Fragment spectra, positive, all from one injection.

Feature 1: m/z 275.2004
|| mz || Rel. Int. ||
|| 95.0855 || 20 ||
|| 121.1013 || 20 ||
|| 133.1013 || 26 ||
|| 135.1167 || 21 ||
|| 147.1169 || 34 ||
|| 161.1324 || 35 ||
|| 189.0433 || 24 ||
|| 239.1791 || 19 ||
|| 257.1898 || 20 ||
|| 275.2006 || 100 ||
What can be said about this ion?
Composition C18H27O2+; not identified further. Likely class: Fatty Acyls. RT 405 s.
Assigned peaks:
  275.2006 = precursor
  257.1898 = C18H25O+ (loss of H2O)
  239.1791 = C18H23+ (loss of 2 H2O)
  161.1324 = C12H17+ (loss of C6H10O2)
  147.1169 = C11H15+ (loss of C7H12O2)
  135.1167 = C10H15+ (loss of C8H12O2)
  133.1013 = C10H13+ (loss of C8H14O2)
  121.1013 = C9H13+ (loss of C9H14O2)
  95.0855 = C7H11+ (loss of C11H16O2)

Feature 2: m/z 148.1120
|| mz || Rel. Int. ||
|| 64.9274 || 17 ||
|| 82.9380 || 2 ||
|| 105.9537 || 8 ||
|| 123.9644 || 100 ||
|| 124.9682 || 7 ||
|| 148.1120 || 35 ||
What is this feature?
No annotation. RT 614 s.

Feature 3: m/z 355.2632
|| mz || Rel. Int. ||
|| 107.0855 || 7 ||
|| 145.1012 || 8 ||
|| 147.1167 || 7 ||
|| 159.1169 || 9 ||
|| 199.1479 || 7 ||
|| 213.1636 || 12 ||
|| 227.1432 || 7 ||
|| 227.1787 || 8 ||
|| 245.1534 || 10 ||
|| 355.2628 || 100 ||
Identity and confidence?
Composition C24H35O2+; not identified further. May be an in-source fragment. RT 354 s.
Assigned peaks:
  355.2628 = precursor
  245.1534 = C16H21O2+ (loss of C8H14)
  227.1787 = C17H23+ (loss of C7H12O2)
  227.1432 = C16H19O+ (loss of C8H16O)
  213.1636 = C16H21+ (loss of C8H14O2)
  199.1479 = C15H19+ (loss of C9H16O2)
  159.1169 = C12H15+ (loss of C12H20O2)
  147.1167 = C11H15+
  145.1012 = C11H13+
  107.0855 = C8H11+

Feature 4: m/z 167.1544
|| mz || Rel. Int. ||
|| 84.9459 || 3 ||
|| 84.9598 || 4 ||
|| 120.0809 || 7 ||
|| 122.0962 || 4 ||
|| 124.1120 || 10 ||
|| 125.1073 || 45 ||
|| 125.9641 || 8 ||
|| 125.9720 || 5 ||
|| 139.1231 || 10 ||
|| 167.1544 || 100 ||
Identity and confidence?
Composition C10H19N2+; not identified further. RT 501 s.
Assigned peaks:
  167.1544 = precursor
  139.1231 = C8H15N2+ (loss of C2H4)
  125.1073 = C7H13N2+ (loss of C3H6)
  124.1120 = C8H14N+ (loss of C2H5N)
  122.0962 = C8H12N+ (loss of C2H7N)

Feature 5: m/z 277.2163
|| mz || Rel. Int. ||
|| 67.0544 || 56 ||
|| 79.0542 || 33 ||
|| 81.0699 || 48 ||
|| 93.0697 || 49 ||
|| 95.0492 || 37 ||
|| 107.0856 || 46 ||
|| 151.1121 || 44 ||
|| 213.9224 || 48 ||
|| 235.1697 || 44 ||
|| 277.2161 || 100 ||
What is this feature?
Composition C18H29O2+; not identified further. RT 438 s.
Assigned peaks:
  277.2161 = precursor
  235.1697 = C15H23O2+ (loss of C3H6)
  151.1121 = C10H15O+ (loss of C8H14O)
  107.0856 = C8H11+ (loss of C10H18O2)
  95.0492 = C6H7O+ (loss of C12H22O)
  93.0697 = C7H9+ (loss of C11H20O2)
  81.0699 = C6H9+ (loss of C12H20O2)
  79.0542 = C6H7+ (loss of C12H22O2)
  67.0544 = C5H7+

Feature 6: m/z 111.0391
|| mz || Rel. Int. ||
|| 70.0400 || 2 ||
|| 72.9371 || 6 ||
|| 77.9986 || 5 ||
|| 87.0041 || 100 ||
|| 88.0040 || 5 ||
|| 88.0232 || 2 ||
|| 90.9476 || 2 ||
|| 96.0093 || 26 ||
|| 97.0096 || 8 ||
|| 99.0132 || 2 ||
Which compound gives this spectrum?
No annotation. RT 751 s.

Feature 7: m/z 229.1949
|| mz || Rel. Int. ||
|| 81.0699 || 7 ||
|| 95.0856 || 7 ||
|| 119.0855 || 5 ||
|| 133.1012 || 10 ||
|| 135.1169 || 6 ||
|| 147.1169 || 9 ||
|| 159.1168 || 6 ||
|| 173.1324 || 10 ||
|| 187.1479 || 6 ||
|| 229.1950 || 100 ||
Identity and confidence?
Composition C17H25+; not identified further. RT 404 s.
Assigned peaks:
  229.1950 = precursor
  187.1479 = C14H19+ (loss of C3H6)
  173.1324 = C13H17+ (loss of C4H8)
  159.1168 = C12H15+ (loss of C5H10)
  147.1169 = C11H15+ (loss of C6H10)
  135.1169 = C10H15+ (loss of C7H10)
  133.1012 = C10H13+ (loss of C7H12)
  119.0855 = C9H11+ (loss of C8H14)
  95.0856 = C7H11+ (loss of C10H14)
  81.0699 = C6H9+ (loss of C11H16)

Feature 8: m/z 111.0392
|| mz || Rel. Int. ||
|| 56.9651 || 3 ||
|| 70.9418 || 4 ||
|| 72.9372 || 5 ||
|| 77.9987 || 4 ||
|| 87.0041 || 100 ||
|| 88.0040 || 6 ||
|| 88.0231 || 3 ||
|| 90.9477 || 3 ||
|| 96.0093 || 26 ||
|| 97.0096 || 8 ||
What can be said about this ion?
No annotation. RT 785 s.

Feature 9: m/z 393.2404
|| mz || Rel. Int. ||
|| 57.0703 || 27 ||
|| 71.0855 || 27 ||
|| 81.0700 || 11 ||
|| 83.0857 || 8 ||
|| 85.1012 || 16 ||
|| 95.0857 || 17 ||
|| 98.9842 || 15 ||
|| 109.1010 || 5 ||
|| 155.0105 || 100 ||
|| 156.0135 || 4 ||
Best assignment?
Composition C19H38O6P+; not identified further. RT 735 s.
Ranked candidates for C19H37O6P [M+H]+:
  CPA(16:0/0:0), CCCCCCCCCCCCCCCC(=O)OCC1COP(=O)(O)O1: 30%
  other: 70%
Assigned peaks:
  155.0105 = C3H8O5P+
  109.1010 = C8H13+
  98.9842 = H4O4P+
  95.0857 = C7H11+
  85.1012 = C6H13+
  83.0857 = C6H11+
  81.0700 = C6H9+
  71.0855 = C5H11+
  57.0703 = C4H9+

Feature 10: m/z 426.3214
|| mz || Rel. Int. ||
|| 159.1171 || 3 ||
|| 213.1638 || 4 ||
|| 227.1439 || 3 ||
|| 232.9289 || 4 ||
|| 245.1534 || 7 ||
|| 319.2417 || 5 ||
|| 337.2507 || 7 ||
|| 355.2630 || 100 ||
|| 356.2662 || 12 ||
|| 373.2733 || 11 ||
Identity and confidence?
[M+NH4]+, C24H40O5, CC(CCC(=O)O)C1CCC2C3C(O)CC4CC(O)CCC4(C)C3CC(O)C12C, cholic acid [level 2]. RT 353 s.
Assigned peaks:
  355.2630 = C24H35O2+ (loss of H9NO3)
  213.1638 = C16H21+

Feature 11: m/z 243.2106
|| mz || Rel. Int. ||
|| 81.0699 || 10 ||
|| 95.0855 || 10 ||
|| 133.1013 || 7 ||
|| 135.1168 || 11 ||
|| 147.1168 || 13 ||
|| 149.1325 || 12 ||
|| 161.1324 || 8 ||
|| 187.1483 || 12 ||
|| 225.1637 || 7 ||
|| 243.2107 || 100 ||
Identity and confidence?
Composition C18H27+; not identified further. RT 404 s.
Assigned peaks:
  243.2107 = precursor
  187.1483 = C14H19+ (loss of C4H8)
  161.1324 = C12H17+ (loss of C6H10)
  149.1325 = C11H17+ (loss of C7H10)
  147.1168 = C11H15+ (loss of C7H12)
  135.1168 = C10H15+ (loss of C8H12)
  133.1013 = C10H13+ (loss of C8H14)
  95.0855 = C7H11+ (loss of C11H16)
  81.0699 = C6H9+ (loss of C12H18)

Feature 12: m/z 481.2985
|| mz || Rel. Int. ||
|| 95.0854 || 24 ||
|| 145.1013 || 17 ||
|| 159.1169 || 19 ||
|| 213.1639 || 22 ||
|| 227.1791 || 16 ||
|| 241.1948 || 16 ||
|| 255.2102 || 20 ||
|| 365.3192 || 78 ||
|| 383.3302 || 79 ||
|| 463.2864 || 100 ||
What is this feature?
Likely formula C27H48O7S ([M+H-2H2O]+, ion C27H45O5S+). RT 377 s.
Ranked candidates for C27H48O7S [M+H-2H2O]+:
  CC(CCCC(C)C1CCC2C3C(O)CC4CC(O)CCC4(C)C3CC(O)C12C)COS(=O)(=O)O (in silico): 10%
  other: 90%
Assigned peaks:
  463.2864 = C27H43O4S+ (loss of H2O)
  383.3302 = C27H43O+ (loss of H2O4S)
  255.2102 = C19H27+
  241.1948 = C18H25+
  227.1791 = C17H23+
  213.1639 = C16H21+
  159.1169 = C12H15+
  145.1013 = C11H13+
  95.0854 = C7H11+

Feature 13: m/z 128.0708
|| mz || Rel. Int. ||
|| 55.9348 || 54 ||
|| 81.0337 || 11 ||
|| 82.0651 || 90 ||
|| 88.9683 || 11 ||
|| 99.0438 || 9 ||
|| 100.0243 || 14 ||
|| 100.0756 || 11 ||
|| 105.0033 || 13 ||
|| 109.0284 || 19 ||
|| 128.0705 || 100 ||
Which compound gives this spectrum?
Composition C6H10NO2+; not identified further. RT 900 s.
Assigned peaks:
  128.0705 = precursor
  100.0756 = C5H10NO+ (loss of CO)
  99.0438 = C5H7O2+ (loss of CH3N)
  82.0651 = C5H8N+ (loss of CH2O2)
  81.0337 = C5H5O+ (loss of CH5NO)

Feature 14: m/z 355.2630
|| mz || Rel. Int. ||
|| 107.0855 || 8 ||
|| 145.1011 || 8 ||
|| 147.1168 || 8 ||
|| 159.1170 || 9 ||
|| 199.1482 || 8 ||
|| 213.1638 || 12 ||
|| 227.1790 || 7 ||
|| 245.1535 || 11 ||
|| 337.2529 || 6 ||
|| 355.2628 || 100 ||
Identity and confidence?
Composition C24H35O2+; not identified further. Likely class: Steroids and steroid derivatives. May be an in-source fragment. RT 349 s.
Assigned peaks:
  355.2628 = precursor
  337.2529 = C24H33O+ (loss of H2O)
  245.1535 = C16H21O2+ (loss of C8H14)
  227.1790 = C17H23+ (loss of C7H12O2)
  213.1638 = C16H21+ (loss of C8H14O2)
  199.1482 = C15H19+ (loss of C9H16O2)
  159.1170 = C12H15+ (loss of C12H20O2)
  147.1168 = C11H15+
  145.1011 = C11H13+
  107.0855 = C8H11+

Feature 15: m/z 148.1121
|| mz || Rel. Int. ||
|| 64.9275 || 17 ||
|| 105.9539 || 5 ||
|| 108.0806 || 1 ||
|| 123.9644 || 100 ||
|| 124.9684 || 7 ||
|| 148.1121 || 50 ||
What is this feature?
Not annotated. RT 648 s.

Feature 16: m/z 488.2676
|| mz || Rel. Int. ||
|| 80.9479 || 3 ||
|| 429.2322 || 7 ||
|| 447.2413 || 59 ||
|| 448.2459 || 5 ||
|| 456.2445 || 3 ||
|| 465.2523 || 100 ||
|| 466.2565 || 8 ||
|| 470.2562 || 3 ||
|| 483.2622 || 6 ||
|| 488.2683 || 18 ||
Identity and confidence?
Unassigned. RT 344 s.

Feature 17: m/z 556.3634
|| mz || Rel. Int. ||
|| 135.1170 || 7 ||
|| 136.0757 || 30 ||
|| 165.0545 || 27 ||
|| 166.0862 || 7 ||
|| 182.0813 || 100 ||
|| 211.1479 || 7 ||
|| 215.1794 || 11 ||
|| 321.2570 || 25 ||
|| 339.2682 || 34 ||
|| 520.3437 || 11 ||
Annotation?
[M+H]+ of C33H49NO6: Tyr-DCA, CC(CCC(=O)NC(Cc1ccc(O)cc1)C(=O)O)C1CCC2C3CCC4CC(O)CCC4(C)C3CC(O)C12C, or an isomer much like it. RT 362 s.
Ranked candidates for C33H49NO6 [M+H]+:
  Tyr-DCA, CC(CCC(=O)NC(Cc1ccc(O)cc1)C(=O)O)C1CCC2C3CCC4CC(O)CCC4(C)C3CC(O)C12C: 43%
  Tyr-CDCA, CC(CCC(=O)NC(Cc1ccc(O)cc1)C(=O)O)C1CCC2C3C(O)CC4CC(O)CCC4(C)C3CCC12C: 8%
  other: 49%
Assigned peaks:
  520.3437 = C33H46NO4+ (loss of 2 H2O)
  339.2682 = C24H35O+
  321.2570 = C24H33+
  215.1794 = C16H23+
  211.1479 = C16H19+
  182.0813 = C9H12NO3+
  166.0862 = C9H12NO2+
  165.0545 = C9H9O3+
  136.0757 = C8H10NO+
  135.1170 = C10H15+

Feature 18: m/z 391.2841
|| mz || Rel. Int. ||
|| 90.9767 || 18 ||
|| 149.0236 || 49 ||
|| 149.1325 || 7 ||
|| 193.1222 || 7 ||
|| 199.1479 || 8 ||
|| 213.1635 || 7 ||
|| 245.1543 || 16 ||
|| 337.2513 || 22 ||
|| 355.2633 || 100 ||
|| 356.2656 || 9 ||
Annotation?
Composition C24H39O4+; not identified further. RT 350 s.
Assigned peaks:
  355.2633 = C24H35O2+ (loss of 2 H2O)
  245.1543 = C16H21O2+ (loss of C8H18O2)
  213.1635 = C16H21+ (loss of C8H18O4)
  199.1479 = C15H19+ (loss of C9H20O4)
  193.1222 = C12H17O2+ (loss of C12H22O2)
  149.1325 = C11H17+
  149.0236 = C8H5O3+

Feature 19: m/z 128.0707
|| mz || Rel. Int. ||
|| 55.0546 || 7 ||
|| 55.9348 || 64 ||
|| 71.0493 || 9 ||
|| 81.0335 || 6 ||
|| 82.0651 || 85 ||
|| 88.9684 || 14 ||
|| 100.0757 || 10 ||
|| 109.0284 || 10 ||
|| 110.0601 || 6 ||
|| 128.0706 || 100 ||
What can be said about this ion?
Composition C6H10NO2+; not identified further. RT 837 s.
Assigned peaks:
  128.0706 = precursor
  110.0601 = C6H8NO+ (loss of H2O)
  100.0757 = C5H10NO+ (loss of CO)
  82.0651 = C5H8N+ (loss of CH2O2)
  81.0335 = C5H5O+ (loss of CH5NO)
  71.0493 = C4H7O+ (loss of C2H3NO)
  55.0546 = C4H7+ (loss of C2H3NO2)

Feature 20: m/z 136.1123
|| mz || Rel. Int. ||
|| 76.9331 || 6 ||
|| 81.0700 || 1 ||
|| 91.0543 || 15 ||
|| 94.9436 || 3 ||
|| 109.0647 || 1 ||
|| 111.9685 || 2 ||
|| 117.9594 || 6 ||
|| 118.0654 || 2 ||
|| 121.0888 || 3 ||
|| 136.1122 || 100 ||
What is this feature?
Composition C9H14N+; not identified further. RT 811 s.
Assigned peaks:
  136.1122 = precursor
  121.0888 = C8H11N+•
  91.0543 = C7H7+ (loss of C2H7N)
  81.0700 = C6H9+ (loss of C3H5N)

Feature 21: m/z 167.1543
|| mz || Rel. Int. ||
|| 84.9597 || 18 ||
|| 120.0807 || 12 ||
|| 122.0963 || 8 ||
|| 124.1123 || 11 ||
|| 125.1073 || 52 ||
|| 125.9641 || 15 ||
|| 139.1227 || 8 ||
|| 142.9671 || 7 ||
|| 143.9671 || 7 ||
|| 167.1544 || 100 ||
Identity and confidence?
Composition C10H19N2+; not identified further. RT 488 s.
Assigned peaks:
  167.1544 = precursor
  139.1227 = C8H15N2+ (loss of C2H4)
  125.1073 = C7H13N2+ (loss of C3H6)
  124.1123 = C8H14N+ (loss of C2H5N)
  122.0963 = C8H12N+ (loss of C2H7N)

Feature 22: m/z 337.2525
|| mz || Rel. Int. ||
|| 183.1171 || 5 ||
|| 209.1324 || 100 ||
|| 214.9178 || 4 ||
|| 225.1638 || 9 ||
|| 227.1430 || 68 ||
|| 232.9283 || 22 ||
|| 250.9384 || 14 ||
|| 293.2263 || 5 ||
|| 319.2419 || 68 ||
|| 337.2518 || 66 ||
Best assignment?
Tentative composition C24H33O+. May be an in-source fragment. RT 349 s.
Assigned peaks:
  337.2518 = precursor
  319.2419 = C24H31+ (loss of H2O)
  293.2263 = C22H29+ (loss of C2H4O)
  227.1430 = C16H19O+ (loss of C8H14)
  225.1638 = C17H21+ (loss of C7H12O)
  209.1324 = C16H17+ (loss of C8H16O)
  183.1171 = C14H15+ (loss of C10H18O)

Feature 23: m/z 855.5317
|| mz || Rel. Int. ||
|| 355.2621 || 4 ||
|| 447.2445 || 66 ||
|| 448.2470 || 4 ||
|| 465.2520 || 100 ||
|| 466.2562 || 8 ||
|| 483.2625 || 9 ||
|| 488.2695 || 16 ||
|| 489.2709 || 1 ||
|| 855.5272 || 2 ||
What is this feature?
No annotation. RT 345 s.

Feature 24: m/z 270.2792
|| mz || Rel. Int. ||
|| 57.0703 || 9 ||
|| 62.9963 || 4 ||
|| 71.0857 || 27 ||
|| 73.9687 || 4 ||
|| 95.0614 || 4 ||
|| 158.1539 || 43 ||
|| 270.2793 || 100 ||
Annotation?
Likely formula C17H35NO ([M+H]+, ion C17H36NO+). RT 525 s.
Ranked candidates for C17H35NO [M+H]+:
  N,N-bis(2-ethylhexyl)formamide, CCCCC(CC)CN(C=O)CC(CC)CCCC: 28%
  N,N-dioctylformamide, CCCCCCCCN(C=O)CCCCCCCC: 6%
  N-octylnonanamide, CCCCCCCCNC(=O)CCCCCCCC: 4%
  other: 62%
Assigned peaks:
  270.2793 = precursor
  158.1539 = C9H20NO+ (loss of C8H16)
  71.0857 = C5H11+ (loss of C12H25NO)
  57.0703 = C4H9+

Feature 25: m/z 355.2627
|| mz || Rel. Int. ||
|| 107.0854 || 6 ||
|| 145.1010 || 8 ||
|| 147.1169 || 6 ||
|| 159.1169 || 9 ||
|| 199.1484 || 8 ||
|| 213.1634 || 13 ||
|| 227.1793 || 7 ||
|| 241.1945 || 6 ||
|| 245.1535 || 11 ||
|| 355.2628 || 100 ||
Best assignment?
Composition C24H35O2+; not identified further. Likely class: Steroids and steroid derivatives. May be an in-source fragment. RT 343 s.
Assigned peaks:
  355.2628 = precursor
  245.1535 = C16H21O2+ (loss of C8H14)
  241.1945 = C18H25+ (loss of C6H10O2)
  227.1793 = C17H23+ (loss of C7H12O2)
  213.1634 = C16H21+ (loss of C8H14O2)
  199.1484 = C15H19+ (loss of C9H16O2)
  159.1169 = C12H15+ (loss of C12H20O2)
  147.1169 = C11H15+
  145.1010 = C11H13+
  107.0854 = C8H11+

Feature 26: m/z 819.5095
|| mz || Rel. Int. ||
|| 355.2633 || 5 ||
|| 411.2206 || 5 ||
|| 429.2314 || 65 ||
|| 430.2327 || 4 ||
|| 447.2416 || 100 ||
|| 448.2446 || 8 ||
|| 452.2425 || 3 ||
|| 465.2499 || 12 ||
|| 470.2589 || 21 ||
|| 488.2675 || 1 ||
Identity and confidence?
Unassigned. RT 385 s.

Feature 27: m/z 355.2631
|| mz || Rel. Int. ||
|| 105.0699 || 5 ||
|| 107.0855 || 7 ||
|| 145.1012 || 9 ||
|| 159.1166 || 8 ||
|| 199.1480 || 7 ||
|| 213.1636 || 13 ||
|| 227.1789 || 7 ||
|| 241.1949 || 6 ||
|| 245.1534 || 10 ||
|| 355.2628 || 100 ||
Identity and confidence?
Composition C24H35O2+; not identified further. Likely class: Steroids and steroid derivatives. RT 379 s.
Assigned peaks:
  355.2628 = precursor
  245.1534 = C16H21O2+ (loss of C8H14)
  241.1949 = C18H25+ (loss of C6H10O2)
  227.1789 = C17H23+ (loss of C7H12O2)
  213.1636 = C16H21+ (loss of C8H14O2)
  199.1480 = C15H19+ (loss of C9H16O2)
  159.1166 = C12H15+ (loss of C12H20O2)
  145.1012 = C11H13+
  107.0855 = C8H11+
  105.0699 = C8H9+

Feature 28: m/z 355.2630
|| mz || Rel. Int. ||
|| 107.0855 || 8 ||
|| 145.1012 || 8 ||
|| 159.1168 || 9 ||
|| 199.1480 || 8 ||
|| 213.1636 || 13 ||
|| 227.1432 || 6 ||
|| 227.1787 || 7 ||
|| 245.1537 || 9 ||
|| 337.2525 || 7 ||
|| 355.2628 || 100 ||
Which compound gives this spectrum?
Composition C24H35O2+; not identified further. RT 360 s.
Assigned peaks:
  355.2628 = precursor
  337.2525 = C24H33O+ (loss of H2O)
  245.1537 = C16H21O2+ (loss of C8H14)
  227.1787 = C17H23+ (loss of C7H12O2)
  227.1432 = C16H19O+ (loss of C8H16O)
  213.1636 = C16H21+ (loss of C8H14O2)
  199.1480 = C15H19+ (loss of C9H16O2)
  159.1168 = C12H15+ (loss of C12H20O2)
  145.1012 = C11H13+
  107.0855 = C8H11+

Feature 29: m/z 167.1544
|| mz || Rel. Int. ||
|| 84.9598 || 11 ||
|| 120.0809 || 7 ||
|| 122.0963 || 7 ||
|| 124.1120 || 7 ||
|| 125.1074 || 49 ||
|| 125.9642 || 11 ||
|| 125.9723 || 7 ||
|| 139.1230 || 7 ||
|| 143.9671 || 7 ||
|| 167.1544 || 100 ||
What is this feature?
Composition C10H19N2+; not identified further. RT 495 s.
Assigned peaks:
  167.1544 = precursor
  139.1230 = C8H15N2+ (loss of C2H4)
  125.1074 = C7H13N2+ (loss of C3H6)
  124.1120 = C8H14N+ (loss of C2H5N)
  122.0963 = C8H12N+ (loss of C2H7N)

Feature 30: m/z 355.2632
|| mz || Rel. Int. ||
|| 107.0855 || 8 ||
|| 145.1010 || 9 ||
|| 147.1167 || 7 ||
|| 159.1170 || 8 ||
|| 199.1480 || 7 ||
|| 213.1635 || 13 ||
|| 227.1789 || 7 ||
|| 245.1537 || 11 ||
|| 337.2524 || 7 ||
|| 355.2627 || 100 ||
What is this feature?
Composition C24H35O2+; not identified further. RT 372 s.
Assigned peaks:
  355.2627 = precursor
  337.2524 = C24H33O+ (loss of H2O)
  245.1537 = C16H21O2+ (loss of C8H14)
  227.1789 = C17H23+ (loss of C7H12O2)
  213.1635 = C16H21+ (loss of C8H14O2)
  199.1480 = C15H19+ (loss of C9H16O2)
  159.1170 = C12H15+ (loss of C12H20O2)
  147.1167 = C11H15+
  145.1010 = C11H13+
  107.0855 = C8H11+

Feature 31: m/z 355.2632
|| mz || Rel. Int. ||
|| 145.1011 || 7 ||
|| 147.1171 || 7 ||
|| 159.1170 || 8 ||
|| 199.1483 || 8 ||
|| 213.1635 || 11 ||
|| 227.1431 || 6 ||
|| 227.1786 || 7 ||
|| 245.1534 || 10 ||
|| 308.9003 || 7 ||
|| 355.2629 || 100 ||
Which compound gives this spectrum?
Composition C24H35O2+; not identified further. RT 395 s.
Assigned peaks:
  355.2629 = precursor
  245.1534 = C16H21O2+ (loss of C8H14)
  227.1786 = C17H23+ (loss of C7H12O2)
  227.1431 = C16H19O+ (loss of C8H16O)
  213.1635 = C16H21+ (loss of C8H14O2)
  199.1483 = C15H19+ (loss of C9H16O2)
  159.1170 = C12H15+ (loss of C12H20O2)
  147.1171 = C11H15+
  145.1011 = C11H13+

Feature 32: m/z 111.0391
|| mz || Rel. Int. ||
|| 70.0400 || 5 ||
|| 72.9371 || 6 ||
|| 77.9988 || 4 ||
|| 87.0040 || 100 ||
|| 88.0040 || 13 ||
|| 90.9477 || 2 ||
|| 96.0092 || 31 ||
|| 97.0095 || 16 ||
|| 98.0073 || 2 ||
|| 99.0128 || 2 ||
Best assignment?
No confident match or formula. RT 738 s.

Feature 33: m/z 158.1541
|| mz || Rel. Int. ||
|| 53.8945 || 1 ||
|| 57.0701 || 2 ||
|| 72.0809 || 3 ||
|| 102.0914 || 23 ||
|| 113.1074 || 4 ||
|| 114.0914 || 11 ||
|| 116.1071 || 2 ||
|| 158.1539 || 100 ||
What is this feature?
Likely formula C9H19NO ([M+H]+, ion C9H20NO+). RT 528 s.
Ranked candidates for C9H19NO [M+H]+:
  N,N-dibutylformamide, CCCCN(C=O)CCCC: 11%
  other: 89%
Assigned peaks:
  158.1539 = precursor
  116.1071 = C6H14NO+ (loss of C3H6)
  114.0914 = C6H12NO+ (loss of C3H8)
  102.0914 = C5H12NO+ (loss of C4H8)
  72.0809 = C4H10N+ (loss of C5H10O)
  57.0701 = C4H9+ (loss of C5H11NO)

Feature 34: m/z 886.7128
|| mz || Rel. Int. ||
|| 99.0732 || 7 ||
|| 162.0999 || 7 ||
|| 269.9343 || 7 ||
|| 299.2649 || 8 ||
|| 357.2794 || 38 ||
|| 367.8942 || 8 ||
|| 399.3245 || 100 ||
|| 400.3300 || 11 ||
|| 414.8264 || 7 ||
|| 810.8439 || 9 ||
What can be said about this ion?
Unassigned. RT 514 s.

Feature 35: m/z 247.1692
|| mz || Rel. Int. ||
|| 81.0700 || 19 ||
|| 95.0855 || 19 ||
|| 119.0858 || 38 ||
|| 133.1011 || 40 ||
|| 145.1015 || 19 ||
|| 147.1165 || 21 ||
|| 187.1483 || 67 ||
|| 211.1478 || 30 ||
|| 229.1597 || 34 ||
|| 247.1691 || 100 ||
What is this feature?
Composition C16H23O2+; not identified further. RT 405 s.
Assigned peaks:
  247.1691 = precursor
  229.1597 = C16H21O+ (loss of H2O)
  211.1478 = C16H19+ (loss of 2 H2O)
  187.1483 = C14H19+ (loss of C2H4O2)
  147.1165 = C11H15+ (loss of C5H8O2)
  145.1015 = C11H13+ (loss of C5H10O2)
  133.1011 = C10H13+ (loss of C6H10O2)
  119.0858 = C9H11+ (loss of C7H12O2)
  95.0855 = C7H11+ (loss of C9H12O2)
  81.0700 = C6H9+ (loss of C10H14O2)

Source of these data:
Source given for the study: Mammalia
MS platform: Q Exactive
Preparation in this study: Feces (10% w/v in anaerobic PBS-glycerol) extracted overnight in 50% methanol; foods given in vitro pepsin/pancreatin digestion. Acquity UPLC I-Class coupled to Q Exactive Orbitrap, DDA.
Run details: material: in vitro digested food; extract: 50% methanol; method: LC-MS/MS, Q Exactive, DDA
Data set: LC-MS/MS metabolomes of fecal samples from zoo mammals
